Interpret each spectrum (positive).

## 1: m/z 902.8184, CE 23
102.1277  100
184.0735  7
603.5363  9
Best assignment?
Composition C57H108NO6+; not identified further. Eluted at 665 s.

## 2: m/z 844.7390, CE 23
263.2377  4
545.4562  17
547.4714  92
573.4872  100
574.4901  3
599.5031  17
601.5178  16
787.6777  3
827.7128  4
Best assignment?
triacylglycerol; TG 50:4; C53H94O6; [M+NH4]+. Eluted at 674 s.
Fragment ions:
  601.5178 C39H69O4+
  599.5031 C39H67O4+
  573.4872 C37H65O4+
  547.4714 C35H63O4+
  545.4562 C35H61O4+
  263.2377 C18H31O+

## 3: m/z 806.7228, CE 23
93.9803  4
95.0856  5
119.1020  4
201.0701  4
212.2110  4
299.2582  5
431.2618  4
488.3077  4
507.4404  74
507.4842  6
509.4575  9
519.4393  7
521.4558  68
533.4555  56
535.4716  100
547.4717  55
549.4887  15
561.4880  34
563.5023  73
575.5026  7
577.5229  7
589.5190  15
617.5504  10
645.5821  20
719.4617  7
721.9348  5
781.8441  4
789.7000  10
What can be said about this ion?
[M+NH4]+ of TG 47:2, C50H92O6 (rule-based lipid annotation). Eluted at 674 s.
Fragment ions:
  645.5821 C42H77O4+ (loss of C8H19NO2)
  617.5504 C40H73O4+ (loss of C10H23NO2)
  589.5190 C38H69O4+
  575.5026 C37H67O4+
  563.5023 C36H67O4+
  561.4880 C36H65O4+
  549.4887 C35H65O4+
  547.4717 C35H63O4+
  535.4716 C34H63O4+
  533.4555 C34H61O4+
  521.4558 C33H61O4+
  519.4393 C33H59O4+
  509.4575 C32H61O4+
  507.4404 C32H59O4+
  299.2582 C18H35O3+
  95.0856 C7H11+

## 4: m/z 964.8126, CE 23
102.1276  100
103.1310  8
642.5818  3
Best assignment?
No confident match or formula. Eluted at 679 s.

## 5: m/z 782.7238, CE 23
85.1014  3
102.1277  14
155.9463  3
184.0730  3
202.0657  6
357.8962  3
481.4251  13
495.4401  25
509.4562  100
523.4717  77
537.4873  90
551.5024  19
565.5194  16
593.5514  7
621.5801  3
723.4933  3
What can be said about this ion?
Composition C48H96NO6+; not identified further. Eluted at 683 s.
Fragment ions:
  593.5514 C38H73O4+ (loss of C10H23NO2)
  565.5194 C36H69O4+
  551.5024 C35H67O4+
  537.4873 C34H65O4+
  523.4717 C33H63O4+
  509.4562 C32H61O4+
  495.4401 C31H59O4+
  481.4251 C30H57O4+

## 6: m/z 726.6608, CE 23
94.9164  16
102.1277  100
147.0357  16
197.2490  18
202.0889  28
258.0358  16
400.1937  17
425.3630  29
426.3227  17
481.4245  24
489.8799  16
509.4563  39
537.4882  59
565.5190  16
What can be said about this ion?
Composition C44H88NO6+; not identified further. Class: Glycerolipids. Eluted at 685 s.
Fragment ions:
  565.5190 C36H69O4+ (loss of C8H19NO2)
  537.4882 C34H65O4+ (loss of C10H23NO2)
  509.4563 C32H61O4+
  481.4245 C30H57O4+
  425.3630 C26H49O4+

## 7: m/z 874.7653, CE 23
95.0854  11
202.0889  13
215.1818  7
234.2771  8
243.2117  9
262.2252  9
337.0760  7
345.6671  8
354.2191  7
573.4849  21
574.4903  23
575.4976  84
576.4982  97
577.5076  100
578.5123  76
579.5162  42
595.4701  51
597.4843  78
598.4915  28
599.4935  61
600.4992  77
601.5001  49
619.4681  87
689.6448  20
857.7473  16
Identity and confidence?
Unknown. Eluted at 687 s.

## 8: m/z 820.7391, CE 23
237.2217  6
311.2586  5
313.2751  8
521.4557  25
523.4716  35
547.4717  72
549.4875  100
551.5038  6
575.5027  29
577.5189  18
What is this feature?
Level 3: TG 48:2 | C51H94O6 | [M+NH4]+. Eluted at 697 s.
Fragment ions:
  577.5189 C37H69O4+
  575.5027 C37H67O4+
  551.5038 C35H67O4+
  549.4875 C35H65O4+
  547.4717 C35H63O4+
  523.4716 C33H63O4+
  521.4557 C33H61O4+
  311.2586 C19H35O3+
  237.2217 C16H29O+

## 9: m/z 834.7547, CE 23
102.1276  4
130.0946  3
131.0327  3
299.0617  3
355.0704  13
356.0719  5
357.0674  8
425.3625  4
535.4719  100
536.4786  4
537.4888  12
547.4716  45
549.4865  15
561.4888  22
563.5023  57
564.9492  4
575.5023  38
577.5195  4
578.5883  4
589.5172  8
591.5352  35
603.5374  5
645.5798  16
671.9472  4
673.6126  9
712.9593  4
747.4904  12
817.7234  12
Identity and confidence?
Level 3: TG 49:2 | C52H96O6 | [M+NH4]+. Eluted at 697 s.
Fragment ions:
  673.6126 C44H81O4+ (loss of C8H19NO2)
  645.5798 C42H77O4+ (loss of C10H23NO2)
  591.5352 C38H71O4+
  589.5172 C38H69O4+
  577.5195 C37H69O4+
  575.5023 C37H67O4+
  563.5023 C36H67O4+
  561.4888 C36H65O4+
  549.4865 C35H65O4+
  547.4716 C35H63O4+
  537.4888 C34H65O4+
  535.4719 C34H63O4+
  102.1276 C6H16N+

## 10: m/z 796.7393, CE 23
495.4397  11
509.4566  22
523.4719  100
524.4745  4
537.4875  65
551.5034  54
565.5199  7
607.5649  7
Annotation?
Level 3: TG 46:0 | C49H94O6 | [M+NH4]+. Eluted at 697 s.
Fragment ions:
  607.5649 C39H75O4+ (loss of C10H23NO2)
  565.5199 C36H69O4+
  551.5034 C35H67O4+
  537.4875 C34H65O4+
  523.4719 C33H63O4+
  509.4566 C32H61O4+
  495.4397 C31H59O4+

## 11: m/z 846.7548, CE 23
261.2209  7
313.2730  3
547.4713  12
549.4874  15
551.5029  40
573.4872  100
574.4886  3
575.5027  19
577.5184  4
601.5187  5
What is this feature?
triacylglycerol; TG 50:3; C53H96O6; [M+NH4]+. Eluted at 702 s.
Fragment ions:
  601.5187 C39H69O4+
  577.5184 C37H69O4+
  575.5027 C37H67O4+
  573.4872 C37H65O4+
  551.5029 C35H67O4+
  549.4874 C35H65O4+
  547.4713 C35H63O4+
  261.2209 C18H29O+

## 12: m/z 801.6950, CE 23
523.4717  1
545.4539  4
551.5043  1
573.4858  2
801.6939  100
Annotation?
Likely formula C49H94O6 ([M+Na]+, ion C49H94NaO6+). Eluted at 703 s.
Fragment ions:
  801.6939 precursor
  573.4858 C35H66NaO4+
  551.5043 C35H67O4+
  545.4539 C33H62NaO4+
  523.4717 C33H63O4+

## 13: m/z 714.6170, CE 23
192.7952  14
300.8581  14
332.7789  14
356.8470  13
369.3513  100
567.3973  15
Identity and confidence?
cholesteryl ester; CE 22:6; C49H76O2; [M+NH4]+. Eluted at 705 s.
Fragment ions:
  369.3513 C27H45+

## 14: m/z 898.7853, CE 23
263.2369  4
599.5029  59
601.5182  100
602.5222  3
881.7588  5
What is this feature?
[M+NH4]+ of TG 54:5, C57H100O6 (rule-based lipid annotation). Sum composition; the individual chains are not resolved. Eluted at 705 s.
Fragment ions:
  881.7588 C57H101O6+ (loss of NH3)
  601.5182 C39H69O4+
  599.5029 C39H67O4+
  263.2369 C18H31O+

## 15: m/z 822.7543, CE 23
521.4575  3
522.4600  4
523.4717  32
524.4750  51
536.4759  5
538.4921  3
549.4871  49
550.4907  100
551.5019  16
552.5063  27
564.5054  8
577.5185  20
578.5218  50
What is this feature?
Level 3: TG 48:1 | C51H96O6 | [M+NH4]+. Sum composition; the individual chains are not resolved. Eluted at 706 s.
Fragment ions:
  577.5185 C37H69O4+
  551.5019 C35H67O4+
  549.4871 C35H65O4+
  523.4717 C33H63O4+

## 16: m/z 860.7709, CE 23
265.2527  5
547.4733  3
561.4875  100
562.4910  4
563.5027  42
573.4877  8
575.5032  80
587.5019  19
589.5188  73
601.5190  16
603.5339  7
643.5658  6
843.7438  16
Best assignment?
[M+NH4]+ of TG 51:3, C54H98O6 (rule-based lipid annotation). Eluted at 706 s.
Fragment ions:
  843.7438 C54H99O6+ (loss of NH3)
  643.5658 C42H75O4+
  603.5339 C39H71O4+
  601.5190 C39H69O4+
  589.5188 C38H69O4+
  587.5019 C38H67O4+
  575.5032 C37H67O4+
  573.4877 C37H65O4+
  563.5027 C36H67O4+
  561.4875 C36H65O4+
  265.2527 C18H33O+

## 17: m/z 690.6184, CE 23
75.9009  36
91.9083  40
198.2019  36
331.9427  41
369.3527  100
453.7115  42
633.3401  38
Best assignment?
CE 20:4, C47H76O2, [M+NH4]+; cholesteryl ester by its class-specific fragments. Eluted at 713 s.

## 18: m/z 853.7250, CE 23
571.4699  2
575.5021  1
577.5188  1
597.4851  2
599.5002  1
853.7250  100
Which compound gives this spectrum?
Likely formula C53H98O6 ([M+Na]+, ion C53H98NaO6+). Eluted at 713 s.
Fragment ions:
  853.7250 precursor
  599.5002 C37H68NaO4+
  597.4851 C37H66NaO4+
  577.5188 C37H69O4+
  571.4699 C35H64NaO4+

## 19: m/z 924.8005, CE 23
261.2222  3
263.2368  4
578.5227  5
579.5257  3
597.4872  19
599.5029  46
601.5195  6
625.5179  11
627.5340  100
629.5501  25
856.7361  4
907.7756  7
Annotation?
Lipid: TG 56:6 (C59H102O6, [M+NH4]+). Eluted at 715 s.
Fragment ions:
  907.7756 C59H103O6+ (loss of NH3)
  629.5501 C41H73O4+
  627.5340 C41H71O4+
  625.5179 C41H69O4+
  601.5195 C39H69O4+
  599.5029 C39H67O4+
  597.4872 C39H65O4+
  263.2368 C18H31O+

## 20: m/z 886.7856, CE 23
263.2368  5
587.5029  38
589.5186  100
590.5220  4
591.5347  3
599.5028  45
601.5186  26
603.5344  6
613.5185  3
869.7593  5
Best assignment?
Lipid: TG 53:4 (C56H100O6, [M+NH4]+). Eluted at 716 s.
Fragment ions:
  869.7593 C56H101O6+ (loss of NH3)
  603.5344 C39H71O4+
  601.5186 C39H69O4+
  599.5028 C39H67O4+
  589.5186 C38H69O4+
  587.5029 C38H67O4+
  263.2368 C18H31O+

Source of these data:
Sample origin: Homo sapiens
Instrument: Thermo Orbitrap Exploris 240
Preparation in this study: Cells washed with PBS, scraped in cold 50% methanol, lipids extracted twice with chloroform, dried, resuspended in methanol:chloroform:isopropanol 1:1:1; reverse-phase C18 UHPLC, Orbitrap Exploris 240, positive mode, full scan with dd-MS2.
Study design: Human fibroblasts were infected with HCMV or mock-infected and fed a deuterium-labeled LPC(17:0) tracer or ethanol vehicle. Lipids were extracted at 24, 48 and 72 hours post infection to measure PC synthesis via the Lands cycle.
Sample: time: 72 hours post infection; material: cultured fibroblast cells; strain: HFF-hTERT fibroblasts; treatment: HCMV infection (TB40/E-GFP)
Dataset: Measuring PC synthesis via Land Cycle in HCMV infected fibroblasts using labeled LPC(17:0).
